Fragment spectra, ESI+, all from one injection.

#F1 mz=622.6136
236.213/4,
236.238/15,
250.252/5 "C17H32N+",
252.269/11,
264.269/100 "C18H34N+",
282.279/20 "C18H36NO+",
519.310/4,
604.606/7
Annotation: Level 3: Cer 18:1;O2/22:0 | C40H79NO3 | [M+H]+. Eluted at 2010 s.

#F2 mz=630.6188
252.268/9 "C17H34N+",
262.253/42 "C18H32N+",
263.256/62,
264.268/100 "C18H34N+",
265.273/15,
280.264/7,
281.267/8,
282.278/16 "C18H36NO+",
392.390/11,
614.626/20
Annotation: Lipid: Cer 42:2;O2 (C42H81NO3, [M+H-H2O]+). Eluted at 1995 s.

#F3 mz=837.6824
86.096/13 "C5H12N+",
146.982/8 "C2H5NaO4P+",
184.073/100,
185.076/13,
552.795/4,
654.617/57 "C44H80NO2+",
778.611/27,
837.672/8 "precursor"
Annotation: The ion is C47H95N2NaO6P+. Class: Sphingolipids. Eluted at 2053 s.

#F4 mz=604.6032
224.237/4,
236.237/39 "C16H30N+",
250.253/7 "C17H32N+",
252.268/11 "C17H34N+",
254.248/6 "C16H32NO+",
264.268/100 "C18H34N+",
282.279/15 "C18H36NO+",
604.602/5 "precursor"
Annotation: Level 3: Cer 40:1;O2 | C40H79NO3 | [M+H-H2O]+. Sum composition; the individual chains are not resolved. Eluted at 1984 s.

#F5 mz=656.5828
71.085/4,
95.085/10 "C7H11+",
109.101/10 "C8H13+",
183.174/11 "C12H23O+",
186.984/4,
234.269/3,
389.858/4,
411.348/13,
439.378/100 "C27H51O4+",
467.410/9
Annotation: Lipid: TG 36:0 (C39H74O6, [M+NH4]+). Eluted at 1963 s.

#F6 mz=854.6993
86.096/5 "C5H12N+",
184.073/100 "C5H15NO4P+",
185.076/22,
186.078/6
Annotation: Lipid: PC O-42:3 (C50H96NO7P, [M+H]+). Sum composition; the individual chains are not resolved. Eluted at 1966 s.

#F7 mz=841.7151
86.096/4,
146.982/3,
184.073/100 "C5H15NO4P+",
185.076/23,
186.078/6
Annotation: [M+H]+ of SM 44:2;O2, C49H97N2O6P. Eluted at 1953 s.

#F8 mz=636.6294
250.253/15 "C17H32N+",
252.267/8 "C17H34N+",
264.268/100 "C18H34N+",
282.279/16 "C18H36NO+",
337.274/11,
339.290/12 "C21H39O3+",
400.769/9,
428.821/5,
470.869/5,
618.629/8
Annotation: Fragments are those of a ceramide. Mass fits Cer 18:1;O2/23:0, C41H81NO3, as [M+H]+. Double-bond positions are not determined. Eluted at 2071 s.

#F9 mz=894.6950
86.096/6 "C5H12N+",
125.000/3,
184.073/100 "C5H15NO4P+",
185.076/17,
186.077/5
Annotation: PC 44:4, C52H96NO8P, [M+H]+; phosphatidylcholine by its class-specific fragments. Sum composition; the individual chains are not resolved. Eluted at 1957 s.

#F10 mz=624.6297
238.252/8 "C16H32N+",
239.094/7,
256.263/20 "C16H34NO+",
266.283/24 "C18H36N+",
284.294/42 "C18H38NO+",
302.305/11 "C18H40NO2+",
340.357/21 "C22H46NO+",
368.388/7 "C24H50NO+",
588.608/6 "C40H78NO+",
606.618/100 "C40H80NO2+"
Annotation: Lipid Cer 40:0;O2 (C40H81NO3, [M+H]+), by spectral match. Sum composition; the individual chains are not resolved. Eluted at 2028 s.

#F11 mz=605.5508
71.085/19 "C5H11+",
81.070/32 "C6H9+",
83.085/26 "C6H11+",
95.085/45 "C7H11+",
97.101/28 "C7H13+",
109.101/33 "C8H13+",
265.252/19 "C18H33O+",
299.257/31 "C18H35O3+",
346.333/32,
605.549/100 "precursor"
Annotation: The ion is C39H73O4+. Eluted at 1946 s.

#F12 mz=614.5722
71.085/6 "C5H11+",
81.069/5 "C6H9+",
95.085/9 "C7H11+",
109.100/6 "C8H13+",
264.267/12 "C18H34N+",
313.273/100 "C19H37O3+",
341.305/98 "C21H41O3+",
354.785/6,
382.780/11,
579.536/40
Annotation: [M+NH4]+ of DG 16:0_18:0, C37H72O5 (rule-based lipid annotation). Eluted at 1954 s.

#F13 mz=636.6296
250.253/24 "C17H32N+",
252.269/10 "C17H34N+",
264.269/100 "C18H34N+",
268.263/4,
282.279/15 "C18H36NO+",
618.617/7 "C41H80NO2+"
Annotation: Lipid: Cer 18:1;O2/23:0 (C41H81NO3, [M+H]+). Double-bond positions are not determined. Eluted at 2046 s.

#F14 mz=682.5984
81.070/7 "C6H9+",
83.085/6 "C6H11+",
95.085/9 "C7H11+",
97.101/6 "C7H13+",
109.101/6 "C8H13+",
239.237/6 "C16H31O+",
265.251/9 "C18H33O+",
383.315/72 "C23H43O4+",
409.331/100 "C25H45O4+",
577.518/45 "C37H69O4+"
Annotation: Likely formula C41H76O6 ([M+NH4]+, ion C41H80NO6+). Class: Glycerolipids. Eluted at 2010 s.

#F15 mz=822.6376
86.096/4 "C5H12N+",
184.073/100 "C5H15NO4P+",
220.245/3,
639.588/4
Annotation: [M+H]+ of PC O-40:5, C48H88NO7P (rule-based lipid annotation). Only the total of carbons and double bonds is known. Eluted at 2053 s.

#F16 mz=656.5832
81.070/4,
83.085/4,
95.085/6 "C7H11+",
109.101/6 "C8H13+",
123.116/3,
239.237/8 "C16H31O+",
355.284/6 "C21H39O4+",
383.315/100 "C23H43O4+",
411.346/4 "C25H47O4+",
551.504/28 "C38H65NO+•"
Annotation: The ion is C39H78NO6+. Eluted at 2009 s.

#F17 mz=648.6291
252.269/13 "C17H34N+",
264.269/100 "C18H34N+",
282.279/15 "C18H36NO+",
630.619/6 "C42H80NO2+"
Annotation: Fragments are those of a ceramide. Mass fits Cer 18:1;O2/24:1, C42H81NO3, as [M+H]+. Double-bond positions are not determined. Eluted at 1972 s.

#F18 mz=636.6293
264.268/11 "C18H34N+",
266.284/8 "C18H36N+",
278.284/100 "C19H36N+",
296.295/14 "C19H38NO+",
339.287/4,
618.618/6 "C41H80NO2+"
Annotation: Likely formula C41H81NO3 ([M+H]+, ion C41H82NO3+). Eluted at 2023 s.

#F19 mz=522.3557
104.107/66 "C5H14NO+",
184.073/100 "C5H15NO4P+",
294.726/3,
522.355/13 "precursor"
Annotation: The ion is C26H53NO7P+. Class: Glycerophospholipids. Eluted at 2003 s.

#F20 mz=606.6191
69.070/4,
81.070/4 "C6H9+",
83.085/5 "C6H11+",
95.085/9 "C7H11+",
97.101/5 "C7H13+",
109.101/6 "C8H13+",
266.284/100 "C18H36N+",
284.294/20 "C18H38NO+",
340.357/30 "C22H46NO+",
588.606/28 "C40H78NO+"
Annotation: The ion is C40H80NO2+. Eluted at 1958 s.
Candidates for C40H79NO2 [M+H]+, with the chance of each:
- N-[(E,2S,3R)-3-hydroxyoctadec-4-en-2-yl]docosanamide, CCCCCCCCCCCCCC=CC(O)C(C)NC(=O)CCCCCCCCCCCCCCCCCCCCC, p=0.30
- CCCCCCCCCCCCCC=CC(O)CCNC(=O)CCCCCCCCCCCCCCCCCCCCC (in silico), p=0.03
- CCCCCCCCCCCCCC=CCC(CO)NC(=O)CCCCCCCCCCCCCCCCCCCCC (in silico), p=0.03
- other, p=0.64

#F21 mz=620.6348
266.284/100 "C18H36N+",
278.284/4 "C19H36N+",
279.288/5,
284.295/19 "C18H38NO+",
354.373/26 "C23H48NO+",
412.771/6,
427.758/5,
496.864/4,
602.625/27,
620.635/9 "precursor"
Annotation: The ion is C41H82NO2+. Class: Sphingolipids. Eluted at 2021 s.
Candidates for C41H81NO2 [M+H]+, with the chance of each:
- CCCCCCCCCCCCCC=CC(O)C(C)NC(=O)CCCCCCCCCCCCCCCCCCCCCC (in silico), p=0.21
- other, p=0.79

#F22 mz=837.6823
86.096/17 "C5H12N+",
146.982/14 "C2H5NaO4P+",
184.073/100,
185.077/13,
654.616/82,
778.608/40 "C44H86NNaO6P+",
837.680/12 "precursor"
Annotation: The ion is C47H95N2NaO6P+. Class: Sphingolipids. Eluted at 2024 s.

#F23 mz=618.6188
264.268/12 "C18H34N+",
266.284/9 "C18H36N+",
278.284/100 "C19H36N+",
296.295/15 "C19H38NO+",
358.778/3,
386.773/6,
428.819/3,
618.620/5 "precursor"
Annotation: The ion is C41H80NO2+. Eluted at 2023 s.

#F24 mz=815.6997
86.096/4,
184.073/100 "C5H15NO4P+",
185.077/20,
186.078/6,
658.614/7
Annotation: sphingomyelin; SM 42:1;O2; C47H95N2O6P; [M+H]+. Only the total of carbons and double bonds is known. Eluted at 2050 s.

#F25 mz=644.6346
252.268/10 "C17H34N+",
262.253/7,
264.268/100 "C18H34N+",
278.284/15 "C19H36N+",
282.279/15 "C18H36NO+"
Annotation: Cer 18:1;O2/25:1, C43H83NO3, [M+H-H2O]+; ceramide by its class-specific fragments. Eluted at 2036 s.

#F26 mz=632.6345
83.085/5 "C6H11+",
97.101/5 "C7H13+",
252.268/4 "C17H34N+",
264.268/44 "C18H34N+",
266.284/100 "C18H36N+",
282.279/9 "C18H36NO+",
284.295/17 "C18H38NO+",
366.373/7 "C24H48NO+",
614.624/29 "C42H80NO+",
632.632/11 "precursor"
Annotation: The ion is C42H82NO2+. Eluted at 1948 s.

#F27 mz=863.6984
86.096/15 "C5H12N+",
146.981/12 "C2H5NaO4P+",
184.072/7,
680.498/4,
680.630/100,
804.623/46 "C46H88NNaO6P+",
863.695/13 "precursor"
Annotation: Likely formula C49H97N2O6P ([M+Na]+, ion C49H97N2NaO6P+). Class: Sphingolipids. Eluted at 1958 s.

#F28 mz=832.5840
86.096/14 "C5H12N+",
146.982/32 "C2H5NaO4P+",
184.073/100,
239.095/7,
299.061/6,
355.070/10,
627.531/7,
649.515/77,
773.505/20 "C43H75NaO8P+",
832.582/7 "precursor"
Annotation: The ion is C46H84NNaO8P+. Class: Glycerophospholipids. Eluted at 1956 s.

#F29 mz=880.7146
86.096/7 "C5H12N+",
184.073/100 "C5H15NO4P+",
185.076/18,
186.078/7
Annotation: Level 3: PC O-44:4 | C52H98NO7P | [M+H]+. Eluted at 1969 s.

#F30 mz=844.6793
86.096/7 "C5H12N+",
124.999/5 "C2H6O4P+",
184.073/100 "C5H15NO4P+",
185.077/19,
186.077/5
Annotation: [M+H]+ of PC 40:1, C48H94NO8P (rule-based lipid annotation). Eluted at 1958 s.

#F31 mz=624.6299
221.083/14,
225.043/11,
239.094/13,
266.284/29 "C18H36N+",
284.294/100 "C18H38NO+",
295.103/10,
302.305/56 "C18H40NO2+",
340.357/23 "C22H46NO+",
606.618/66 "C40H80NO2+",
624.626/17 "precursor"
Annotation: [M+H]+ of C40H81NO3. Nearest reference: Cer 40:0;O2; the fit is partial. Eluted at 2057 s.

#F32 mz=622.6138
236.237/15 "C16H30N+",
237.241/20,
253.271/11,
264.268/72 "C18H34N+",
265.272/100,
266.275/36,
282.279/12 "C18H36NO+",
283.282/15,
284.286/8,
606.610/14
Annotation: [M+H]+ of Cer 18:1;O2/22:0, C40H79NO3 (rule-based lipid annotation). Double-bond positions are not determined. Eluted at 1987 s.

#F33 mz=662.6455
264.268/100 "C18H34N+",
278.284/16 "C19H36N+",
282.279/15 "C18H36NO+",
412.771/29,
427.757/16,
454.818/20,
469.805/16,
496.865/16,
511.851/21,
538.911/22
Annotation: Lipid: Cer 18:1;O2/25:1 (C43H83NO3, [M+H]+). Eluted at 2035 s.

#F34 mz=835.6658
86.096/8 "C5H12N+",
146.982/3,
184.073/100,
185.076/12,
652.603/15,
776.594/7
Annotation: The ion is C47H93N2NaO6P+. Class: Sphingolipids. Eluted at 1964 s.

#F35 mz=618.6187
250.252/17 "C17H32N+",
251.256/13,
252.268/10 "C17H34N+",
253.271/8,
264.268/100 "C18H34N+",
265.271/77,
268.263/3,
282.279/15 "C18H36NO+",
283.282/12
Annotation: [M+H-H2O]+ of Cer 18:1;O2/23:0, C41H81NO3 (rule-based lipid annotation). Double-bond positions are not determined. Eluted at 2048 s.

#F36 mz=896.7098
86.096/7 "C5H12N+",
125.000/4 "C2H6O4P+",
184.073/100 "C5H15NO4P+",
185.076/11,
284.000/11,
802.524/4,
820.532/3
Annotation: phosphatidylcholine; PC 44:3; C52H98NO8P; [M+H]+. Eluted at 1967 s.

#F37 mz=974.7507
252.268/10 "C17H34N+",
264.268/100 "C18H34N+",
282.279/11 "C18H36NO+",
614.622/8 "C42H80NO+",
632.635/22 "C42H82NO2+"
Annotation: Likely formula C54H103NO13 ([M+H]+, ion C54H104NO13+). Class: Sphingolipids. Eluted at 1948 s.

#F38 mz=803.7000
86.096/7 "C5H12N+",
125.000/3,
146.981/6,
184.073/100 "C5H15NO4P+",
185.076/23,
186.078/8,
622.491/16,
746.484/3
Annotation: Likely formula C46H95N2O6P ([M+H]+, ion C46H96N2O6P+). Eluted at 1954 s.

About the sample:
Species: Homo sapiens
MS platform: Orbitrap Eclipse
Material: plasma (NIST SRM 1950 reference material)
Project: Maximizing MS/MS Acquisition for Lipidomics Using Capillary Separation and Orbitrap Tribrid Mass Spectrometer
Tags: lipidomics, nanoLC, tribrid instrument
MassIVE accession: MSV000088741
